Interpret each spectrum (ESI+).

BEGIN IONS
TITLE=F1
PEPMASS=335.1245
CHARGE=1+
115.0628 2
142.9848 2
145.8817 2
153.8532 2
164.0704 9 C9H10NO2+ loss of C7H9NO4
182.0814 4 C9H12NO3+ loss of C7H7NO3
198.2233 8
198.2422 4
210.8473 2
230.0816 4
233.0929 8 C12H13N2O3+ loss of C4H6O3
247.1083 8 C13H15N2O3+ loss of C3H4O3
263.1036 3
275.1037 34 C14H15N2O4+ loss of C2H4O2
276.0870 5 C14H14NO5+ loss of C2H5NO
293.1138 89 C14H17N2O5+ loss of C2H2O
317.1136 100 C16H17N2O5+ loss of H2O
335.1240 86 C16H19N2O6+ (precursor)
END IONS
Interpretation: Composition C16H19N2O6+; not identified further. Confidence 0.99. It comes off at 2.3 min. Collision energy 30.

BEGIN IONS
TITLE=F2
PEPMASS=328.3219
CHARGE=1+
82.0766 1
82.0819 1
140.1070 1 C8H14NO+ loss of C12H28O
154.1227 2 C9H16NO+ loss of C11H26O
186.2242 1
188.1646 2 C10H22NO2+ loss of C10H20
310.1072 1
328.3216 100 C20H42NO2+ (precursor)
END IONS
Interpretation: Composition C20H42NO2+; not identified further. Confidence 0.95. It comes off at 2.3 min. Collision energy 30.

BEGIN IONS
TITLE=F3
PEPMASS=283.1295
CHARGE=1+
68.0497 7 C4H6N+
89.0596 2 C4H9O2+ loss of C9H10N2O3
99.9207 1
100.0394 5 C4H6NO2+ loss of C9H13NO3
112.0756 1
114.0099 1
122.0599 3 C7H8NO+ loss of C6H11NO4
124.0755 1
140.0709 20 C7H10NO2+ loss of C6H9NO3
140.1076 1 C8H14NO+ loss of C5H5NO4
142.0862 4 C7H12NO2+ loss of C6H7NO3
195.1134 5 C10H15N2O2+ loss of C3H4O3
199.1072 1
223.1081 33 C11H15N2O3+ loss of C2H4O2
227.1032 10 C10H15N2O4+ loss of C3H4O
251.1040 1
255.0981 2 C11H15N2O5+ loss of C2H4
283.1295 100 C13H19N2O5+ (precursor)
END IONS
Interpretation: Composition C13H19N2O5+; not identified further. Class: Carboxylic acids and derivatives. Confidence 0.98. It comes off at 2.3 min. Collision energy 30.

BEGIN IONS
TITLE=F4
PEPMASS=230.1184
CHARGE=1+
81.0338 1
124.0874 2
134.0601 11 C8H8NO+ loss of C6H8O
145.8645 1
148.0870 1
149.0838 38 C9H11NO+•
182.0824 1
187.1000 2
190.1665 1
230.1181 100 C14H16NO2+ (precursor)
END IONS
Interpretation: Best ion formula, uncertain: C14H16NO2+. Confidence 0.73. It comes off at 2.5 min. Collision energy 30.

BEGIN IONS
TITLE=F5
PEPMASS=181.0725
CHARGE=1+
60.9104 1
80.0569 1
121.1019 1
123.0808 6
124.0510 20 C5H6N3O+ loss of C2H3NO
181.0724 100 C7H9N4O2+ (precursor)
END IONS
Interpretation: Ion C7H9N4O2+, likely [M+H]+ of C7H8N4O2; structure open. Confidence 0.97. It comes off at 2.5 min. Collision energy 30.
Structure candidates for C7H8N4O2 [M+H]+, most likely first: Theophylline, Cn1c(=O)c2[nH]cnc2n(C)c1=O, p=21% | Paraxanthine, Cn1c(O)nc2ncn(C)c2c1=O, p=4% | other, p=75%

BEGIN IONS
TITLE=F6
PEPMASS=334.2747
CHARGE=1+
58.0655 10 C3H8N+
91.0544 28 C7H7+
108.0079 1
242.2121 21 C14H28NO2+ loss of C7H8
254.1189 1
263.1577 1
316.1195 2
334.2747 100 C21H36NO2+ (precursor)
END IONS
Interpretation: Ion C21H36NO2+, likely [M]+ of C21H36NO2; structure open. Class: Benzene and substituted derivatives. Confidence 0.98. It comes off at 2.5 min. Collision energy 30.
Structure candidates for C21H36NO2 [M]+, most likely first: C[N+](C)(CCCCCCCCCCCC(=O)O)Cc1ccccc1 (in silico), p=20% | other, p=80%

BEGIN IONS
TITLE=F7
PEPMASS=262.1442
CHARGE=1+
70.9075 1
81.0501 1
100.0386 1 C4H6NO2+ loss of C11H14O
148.1123 17 C10H14N+ loss of C5H6O3
175.0999 9 C11H13NO+•
176.1087 1
208.8806 1
244.0972 1
262.1443 100 C15H20NO3+ (precursor)
END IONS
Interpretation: Composition C15H20NO3+; not identified further. Confidence 0.96. It comes off at 2.5 min. Collision energy 30.

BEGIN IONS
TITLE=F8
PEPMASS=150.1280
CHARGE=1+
55.9033 1
80.0497 3 C5H6N+ loss of C5H10
107.0730 1 C7H9N+•
122.0602 2
150.1281 100 C10H16N+ (precursor)
END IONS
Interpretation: Composition C10H16N+; not identified further. Class: Pyridines and derivatives. Confidence 1.00. It comes off at 2.5 min. Collision energy 30.
Structure candidates for C10H16N [M]+, most likely first: 1-pentylpyridin-1-ium, CCCCC[n+]1ccccc1, p=16% | 1-(3-methylbutyl)pyridin-1-ium, CC(C)CC[n+]1ccccc1, p=10% | other, p=74%

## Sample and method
Species: Homo sapiens
MS platform: Thermo Q Exactive Plus Orbitrap
Run details: material: jejunum lumen supernatant; time: time point 15; method: HILIC, positive mode; factor: Time point 15
Dataset: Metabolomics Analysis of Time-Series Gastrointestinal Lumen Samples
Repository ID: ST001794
